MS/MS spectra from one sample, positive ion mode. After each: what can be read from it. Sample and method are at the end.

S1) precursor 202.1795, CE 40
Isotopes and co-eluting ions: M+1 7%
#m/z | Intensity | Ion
62.061 | 11 | C2H8NO+
85.065 | 7 | C5H9O+
102.092 | 30 | C5H12NO+
106.964 | 6 | 
202.180 | 100 | C11H24NO2+ precursor
-> Composition C11H24NO2+; not identified further. (p = 1.00). Retention 4.8 min.
Structure candidates for C11H23NO2 [M+H]+, most likely first: 4-Hydroxy-1-(2-hydroxyethyl)-2,2,6,6-tetramethylpiperidine, CC1(C)CC(O)CC(C)(C)N1CCO, p=0.13 | other, p=0.87

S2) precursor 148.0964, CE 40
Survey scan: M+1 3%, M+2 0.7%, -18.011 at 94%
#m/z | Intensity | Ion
71.949 | 20 | 
101.042 | 21 | 
110.064 | 20 | 
130.086 | 100 | C6H12NO2+ (H2O lost)
-> Composition C6H14NO3+; not identified further. (p = 0.98). Retention 4.9 min.

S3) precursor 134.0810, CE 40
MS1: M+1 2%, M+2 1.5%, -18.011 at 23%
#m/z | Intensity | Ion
53.934 | 30 | 
70.066 | 100 | C4H8N+ (CH2O2 + H2O lost)
88.076 | 60 | C4H10NO+ (CH2O2 lost)
95.067 | 28 | 
106.086 | 62 | C4H12NO2+ (CO lost)
113.900 | 30 | 
116.071 | 80 | C5H10NO2+ (H2O lost)
-> N,N-Bis(2-hydroxyethyl)formamide, O=CN(CCO)CCO or a close isomer (C5H11NO3, [M+H]+). Likely class: Carboxylic acids and derivatives. (p = 0.95). Retention 5.2 min.
Structure candidates for C5H11NO3 [M+H]+, most likely first: N,N-Bis(2-hydroxyethyl)formamide, O=CN(CCO)CCO, p=0.29 | other, p=0.71

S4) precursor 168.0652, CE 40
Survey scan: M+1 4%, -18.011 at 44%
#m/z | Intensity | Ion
67.005 | 4 | 
67.055 | 14 | C5H7+
70.924 | 5 | 
94.066 | 21 | C6H8N+ (C2H2O3 lost)
122.060 | 10 | C7H8NO+ (CH2O2 lost)
133.843 | 5 | 
150.055 | 100 | C8H8NO2+ (H2O lost)
168.066 | 38 | C8H10NO3+ precursor
-> Likely formula C8H9NO3 ([M+H]+, ion C8H10NO3+). Likely class: Pyridines and derivatives. (p = 0.99). Retention 5.5 min.
Structure candidates for C8H9NO3 [M+H]+, most likely first: Pyridoxal, Cc1ncc(CO)c(C=O)c1O, p=0.15 | other, p=0.85

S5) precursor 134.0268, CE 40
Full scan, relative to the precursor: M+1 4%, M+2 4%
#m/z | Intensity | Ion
58.996 | 13 | C2H3S+ (C2H5NO2 lost)
61.011 | 3 | C2H5S+ (C2H3NO2 lost)
86.991 | 4 | C3H3OS+ (CH5NO lost)
88.022 | 100 | C3H6NS+ (CH2O2 lost)
105.001 | 3 | C3H5O2S+ (CH3N lost)
134.027 | 15 | C4H8NO2S+ precursor
-> Level 2: Thiazolidine-4-carboxylic acid | C4H7NO2S | [M+H]+ | O=C(O)C1CSCN1. Class: Organic acids and derivatives > Carboxylic acids and derivatives. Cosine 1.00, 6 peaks. Retention 5.8 min.

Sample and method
Acquired on: Thermo Q Exactive Orbitrap
Run type: medium control
Material: DMEM with 10% fetal bovine serum
Run details: group: DON; chromatography: HILIC; SeQuant ZIC-pHILIC 5um polymer, 150x2.1mm
Data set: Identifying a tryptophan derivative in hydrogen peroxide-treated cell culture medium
